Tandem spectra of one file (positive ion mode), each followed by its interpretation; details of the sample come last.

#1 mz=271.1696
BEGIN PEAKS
(271.1695;999) = precursor
(133.1013;895) = C10H13+
(191.1070;418) = C12H15O2+ (loss of C6H8)
(149.0600;290) = C9H9O2+
(151.0755;259) = C9H11O2+
(192.1147;214) = C12H16O2+•
(121.1012;172) = C9H13+
(149.0963;147) = C10H13O+
(85.0286;145) = C4H5O2+
(177.0910;123) = C11H13O2+ (loss of C7H10)
(211.1485;104) = C16H19+ (loss of C2H4O2)
(145.1015;101) = C11H13+
(229.1226;101) = C15H17O2+ (loss of C3H6)
(187.1487;94) = C14H19+ (loss of C4H4O2)
(109.0648;92) = C7H9O+
(215.1073;91) = C14H15O2+ (loss of C4H8)
(101.0234;84)
(173.1324;84) = C13H17+ (loss of C5H6O2)
END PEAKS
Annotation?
Composition C18H23O2+; not identified further. Estimated probability 1.00. Observed at 625 s.

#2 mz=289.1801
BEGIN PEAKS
(289.1801;999) = precursor
(229.1589;197) = C16H21O+ (loss of C2H4O2)
(161.1327;130) = C12H17+
(187.1124;125) = C13H15O+
(109.1013;123) = C8H13+
(107.0856;105) = C8H11+
(137.0960;104) = C9H13O+
(133.1011;101) = C10H13+
(145.1013;100) = C11H13+
(81.0701;91) = C6H9+
(95.0856;89) = C7H11+
(119.0857;85) = C9H11+
(121.1015;83) = C9H13+
(271.2052;80)
(159.1166;80) = C12H15+
(247.1705;75)
(187.1487;74) = C14H19+
(173.1324;70) = C13H17+
END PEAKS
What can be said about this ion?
Composition C18H25O3+; not identified further. Estimated probability 1.00. Observed at 630 s.

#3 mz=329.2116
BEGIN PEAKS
(133.1014;999) = C10H13+
(297.1848;603)
(329.2114;597) = precursor
(149.0965;315) = C10H13O+
(213.1279;298) = C15H17O+
(95.0858;283) = C7H11+
(81.0701;255) = C6H9+
(279.1747;234)
(135.0806;233) = C9H11O+
(107.0856;207) = C8H11+
(93.0700;206) = C7H9+
(161.0964;204) = C11H13O+
(269.1906;178)
(119.0860;177) = C9H11+
(157.1016;172) = C12H13+
(131.0858;171) = C10H11+
(105.0701;171) = C8H9+
(145.1012;163) = C11H13+
END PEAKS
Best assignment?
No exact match. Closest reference: dydrogesterone, CC(=O)C1CCC2C3C=CC4=CC(=O)CCC4(C)C3CCC12C ([M+H]+ 313.2162), shifted by +15.9949 (+O). That gives C21H28O3 ([M+H]+). Treat the relationship as a lead only. Observed at 628 s.

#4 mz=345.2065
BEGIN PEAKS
(345.2058;999) = precursor
(313.1805;559) = C20H25O3+ (loss of CH4O)
(267.1746;516) = C19H23O+ (loss of C2H6O3)
(163.0757;389) = C10H11O2+
(105.0338;336) = C7H5O+
(327.1954;324) = C21H27O3+ (loss of H2O)
(271.1698;300) = C18H23O2+ (loss of C3H6O2)
(133.1014;280) = C10H13+
(121.1013;268) = C9H13+
(164.0787;262)
(313.2184;262)
(183.1174;258) = C14H15+
(95.0856;257) = C7H11+
(125.0601;256) = C7H9O2+
(93.0701;252) = C7H9+
(81.0701;243) = C6H9+
(197.1333;241) = C15H17+
(109.0652;233) = C7H9O+
END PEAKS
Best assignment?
Composition C21H29O4+; not identified further. Estimated probability 1.00. Observed at 622 s.

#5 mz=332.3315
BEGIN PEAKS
(332.3316;999) = precursor
(91.0544;376) = C7H7+
(240.2688;234) = C16H34N+ (loss of C7H8)
(119.0856;47) = C9H11+
(315.1959;16)
(109.1011;15) = C8H13+
(300.1671;15)
END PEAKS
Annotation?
Benzyl-dimethyl-tetradecylammonium, CCCCCCCCCCCCCC[N+](C)(C)Cc1ccccc1 or a close isomer (C23H42N, [M]+). Class: Benzene and substituted derivatives. Estimated probability 0.94. Observed at 615 s.
Chance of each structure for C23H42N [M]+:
Benzyl-dimethyl-tetradecylammonium, CCCCCCCCCCCCCC[N+](C)(C)Cc1ccccc1 0.94
not listed 0.06

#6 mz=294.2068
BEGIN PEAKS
(221.1175;999) = C13H17O3+ (loss of C4H11N)
(203.1068;402)
(161.0963;332) = C11H13O+
(220.1417;202)
(165.0549;184) = C9H9O3+
(175.1120;89) = C12H15O+
(179.1068;78) = C11H15O2+
(219.1383;55) = C14H19O2+ (loss of C3H9NO)
END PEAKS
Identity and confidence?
Composition C17H28NO3+; not identified further. Estimated probability 1.00. Observed at 623 s.

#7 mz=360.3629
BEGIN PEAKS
(360.3631;999) = precursor
(91.0544;386) = C7H7+
(268.3003;235) = C18H38N+ (loss of C7H8)
(119.0857;22) = C9H11+
END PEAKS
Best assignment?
Composition C25H46N+; not identified further. Class: Benzene and substituted derivatives. Estimated probability 1.00. Observed at 632 s.

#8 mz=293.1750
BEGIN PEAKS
(129.0548;999) = C6H9O3+
(261.1490;906) = C16H21O3+ (loss of CH4O)
(101.0599;875) = C5H9O2+
(233.1540;805) = C15H21O2+ (loss of C2H4O2)
(191.1068;158) = C12H15O2+
(293.1758;54) = precursor
END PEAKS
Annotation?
Likely formula C17H24O4 ([M+H]+, ion C17H25O4+). Estimated probability 1.00. Observed at 632 s.
Chance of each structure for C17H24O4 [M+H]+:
COC(=O)CCCC(=O)c1cc(C(C)C)c(OC)cc1C 0.11
methyl 5-(4-ethoxy-2,3,6-trimethylphenyl)-5-oxopentanoate, CCOc1cc(C)c(C(=O)CCCC(=O)OC)c(C)c1C 0.06
not listed 0.83

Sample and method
Source given for the study: Ocean Environmental Samples
Mass spectrometer: Q Exactive
Method: Q Exactive LC-MS
Dataset: 220420 PlumesBlooms EnvMetabOrbi
Tags: Ocean
